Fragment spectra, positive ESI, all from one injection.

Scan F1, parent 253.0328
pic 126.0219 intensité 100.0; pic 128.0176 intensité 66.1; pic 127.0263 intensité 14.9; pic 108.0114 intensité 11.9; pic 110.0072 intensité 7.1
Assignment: Not annotated. It comes off at 9.2 min.

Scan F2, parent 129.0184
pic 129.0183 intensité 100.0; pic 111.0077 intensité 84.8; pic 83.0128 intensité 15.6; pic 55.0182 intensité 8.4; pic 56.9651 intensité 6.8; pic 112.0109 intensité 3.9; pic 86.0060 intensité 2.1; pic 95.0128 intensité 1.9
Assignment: Ion formula C5H5O4+; adduct and structure open. May be an in-source fragment. It comes off at 5.2 min.
Peak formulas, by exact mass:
- 55.0182 C3H3O+
- 83.0128 C4H3O2+
- 111.0077 C5H3O3+
- 129.0183 C5H5O4+ (precursor)

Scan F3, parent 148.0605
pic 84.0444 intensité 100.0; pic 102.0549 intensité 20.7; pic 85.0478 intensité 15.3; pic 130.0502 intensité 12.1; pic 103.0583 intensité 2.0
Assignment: Ion formula C5H10NO4+; adduct and structure open. Class: Carboxylic acids and derivatives. It comes off at 9.7 min.
Peak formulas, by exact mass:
- 84.0444 C4H6NO+
- 102.0549 C4H8NO2+
- 130.0502 C5H8NO3+

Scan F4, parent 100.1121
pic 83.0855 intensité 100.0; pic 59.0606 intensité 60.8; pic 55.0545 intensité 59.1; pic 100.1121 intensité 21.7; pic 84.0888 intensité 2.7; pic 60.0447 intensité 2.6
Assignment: Ion formula C6H14N+; adduct and structure open. It comes off at 6.9 min.
Peak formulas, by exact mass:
- 55.0545 C4H7+
- 83.0855 C6H11+
- 100.1121 C6H14N+ (precursor)

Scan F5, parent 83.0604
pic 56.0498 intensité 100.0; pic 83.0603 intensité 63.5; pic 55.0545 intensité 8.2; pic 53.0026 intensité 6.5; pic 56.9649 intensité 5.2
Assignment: C4H7N2+; most likely C4H6N2 as [M+H]+. No structure assigned. Class: Azoles. It comes off at 10.1 min.
Peak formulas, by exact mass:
- 56.0498 C3H6N+
- 83.0603 C4H7N2+ (precursor)
Structure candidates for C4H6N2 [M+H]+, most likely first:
- Fomepizole, Cc1cn[nH]c1: 47%
- 4-methylimidazole, Cc1cnc[nH]1: 6%
- 1-Methylimidazole, Cn1ccnc1: 5%
- other: 42%

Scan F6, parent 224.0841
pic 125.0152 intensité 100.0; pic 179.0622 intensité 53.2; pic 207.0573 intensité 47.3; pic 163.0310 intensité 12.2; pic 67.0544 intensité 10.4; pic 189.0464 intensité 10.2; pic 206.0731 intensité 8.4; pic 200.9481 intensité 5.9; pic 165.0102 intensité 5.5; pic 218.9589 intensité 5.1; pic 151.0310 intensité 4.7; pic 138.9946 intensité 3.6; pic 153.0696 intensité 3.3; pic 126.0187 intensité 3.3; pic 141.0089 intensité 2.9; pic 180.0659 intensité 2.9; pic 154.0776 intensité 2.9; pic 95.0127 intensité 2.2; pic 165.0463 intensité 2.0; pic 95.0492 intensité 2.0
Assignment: Ion formula C12H15ClNO+; adduct and structure open. Class: Benzene and substituted derivatives. It comes off at 5.3 min.
Peak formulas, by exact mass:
- 67.0544 C5H7+
- 125.0152 C7H6Cl+
- 151.0310 C9H8Cl+
- 163.0310 C10H8Cl+
- 165.0102 C9H6ClO+
- 179.0622 C11H12Cl+
- 189.0464 C12H10Cl+
- 206.0731 C12H13ClN+
- 207.0573 C12H12ClO+

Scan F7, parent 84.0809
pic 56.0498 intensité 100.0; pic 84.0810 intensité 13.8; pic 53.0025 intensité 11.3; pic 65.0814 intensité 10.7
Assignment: C5H10N+; most likely C5H9N as [M+H]+. No structure assigned. It comes off at 9.6 min.
Peak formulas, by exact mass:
- 56.0498 C3H6N+
- 84.0810 C5H10N+ (precursor)
Structure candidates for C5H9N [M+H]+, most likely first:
- 2-Methylbutyronitrile, CCC(C)C#N: 11%
- 1-methyl-1-azaspiro[2.2]pentane, CN1CC12CC2: 3%
- other: 86%

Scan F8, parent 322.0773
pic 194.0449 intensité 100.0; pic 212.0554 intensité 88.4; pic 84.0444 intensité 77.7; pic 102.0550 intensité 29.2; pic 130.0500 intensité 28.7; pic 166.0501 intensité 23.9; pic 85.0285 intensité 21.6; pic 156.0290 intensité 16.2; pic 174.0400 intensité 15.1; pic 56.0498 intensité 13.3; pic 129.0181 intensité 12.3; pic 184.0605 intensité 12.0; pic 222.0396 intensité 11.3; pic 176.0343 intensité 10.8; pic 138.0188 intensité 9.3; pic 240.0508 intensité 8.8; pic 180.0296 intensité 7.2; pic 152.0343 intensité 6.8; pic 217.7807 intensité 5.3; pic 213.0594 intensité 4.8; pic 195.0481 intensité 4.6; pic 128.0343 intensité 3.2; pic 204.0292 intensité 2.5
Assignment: C11H16NO10+; most likely C11H15NO10 as [M+H]+. No structure assigned. Class: Carboxylic acids and derivatives. It comes off at 4.8 min.
Peak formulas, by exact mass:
- 56.0498 C3H6N+
- 84.0444 C4H6NO+
- 85.0285 C4H5O2+
- 102.0550 C4H8NO2+
- 129.0181 C5H5O4+
- 130.0500 C5H8NO3+
- 138.0188 C6H4NO3+
- 152.0343 C7H6NO3+
- 156.0290 C6H6NO4+
- 166.0501 C8H8NO3+
- 174.0400 C6H8NO5+
- 176.0343 C9H6NO3+
- 180.0296 C8H6NO4+
- 184.0605 C8H10NO4+
- 194.0449 C9H8NO4+
- 212.0554 C9H10NO5+
- 222.0396 C10H8NO5+
- 240.0508 C10H10NO6+
Structure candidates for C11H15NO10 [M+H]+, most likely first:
- O=C(O)CCC(NC(=O)CC(O)(CC(=O)O)C(=O)O)C(=O)O: 30%
- O=C(O)CCC(NC(=O)C(O)(CC(=O)O)CC(=O)O)C(=O)O: 23%
- NC(CCC(=O)O)C(=O)OC(CC(=O)O)(CC(=O)O)C(=O)O: 5%
- other: 42%

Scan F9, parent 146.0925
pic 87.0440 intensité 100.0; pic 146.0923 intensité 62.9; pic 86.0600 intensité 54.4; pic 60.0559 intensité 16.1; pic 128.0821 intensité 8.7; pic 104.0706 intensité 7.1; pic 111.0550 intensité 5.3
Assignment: 4-guanidinobutanoic acid, C5H11N3O2, [M+H]+, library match (level 2). SMILES OC(=O)CCCNC(=N)N. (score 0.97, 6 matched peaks). It comes off at 8.4 min.
Peak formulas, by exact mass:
- 86.0600 C4H8NO+
- 87.0440 C4H7O2+ (*CCCC(=O)O)
- 104.0706 C4H10NO2+
- 111.0550 C5H7N2O+
- 128.0821 C5H10N3O+
- 146.0923 C5H12N3O2+ (precursor)

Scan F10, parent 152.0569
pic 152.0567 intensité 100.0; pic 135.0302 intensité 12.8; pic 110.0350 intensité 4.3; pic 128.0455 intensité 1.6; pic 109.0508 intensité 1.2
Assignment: Ion formula C5H6N5O+; adduct and structure open. Class: Imidazopyrimidines. It comes off at 6.3 min.
Peak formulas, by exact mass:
- 109.0508 C4H5N4+
- 110.0350 C4H4N3O+
- 135.0302 C5H3N4O+
- 152.0567 C5H6N5O+ (precursor)

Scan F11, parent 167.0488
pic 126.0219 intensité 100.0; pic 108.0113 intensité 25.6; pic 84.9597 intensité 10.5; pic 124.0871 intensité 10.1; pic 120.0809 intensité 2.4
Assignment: Ion formula C4H11N2O3S+; adduct and structure open. Class: Organic sulfonic acids and derivatives. It comes off at 8.9 min.
Peak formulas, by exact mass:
- 108.0113 C2H6NO2S+
- 126.0219 C2H8NO3S+

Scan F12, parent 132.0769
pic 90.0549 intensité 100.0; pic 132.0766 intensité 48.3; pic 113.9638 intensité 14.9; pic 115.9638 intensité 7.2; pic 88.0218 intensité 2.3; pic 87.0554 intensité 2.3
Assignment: C4H10N3O2+; most likely C4H9N3O2 as [M+H]+. No structure assigned. Class: Carboxylic acids and derivatives. It comes off at 9.1 min.
Peak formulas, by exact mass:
- 90.0549 C3H8NO2+
- 132.0766 C4H10N3O2+ (precursor)
Structure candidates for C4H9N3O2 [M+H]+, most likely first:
- Creatine, CN(CC(=O)O)C(=N)N: 44%
- other: 56%

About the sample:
Source: Mus musculus
Preparation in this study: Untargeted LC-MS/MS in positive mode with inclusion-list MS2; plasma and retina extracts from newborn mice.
Material: retina
Method: positive mode LC-MS/MS
Title: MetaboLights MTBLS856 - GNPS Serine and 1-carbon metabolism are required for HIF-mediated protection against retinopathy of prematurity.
Tags: GNPS Metabolomics MetaboLights
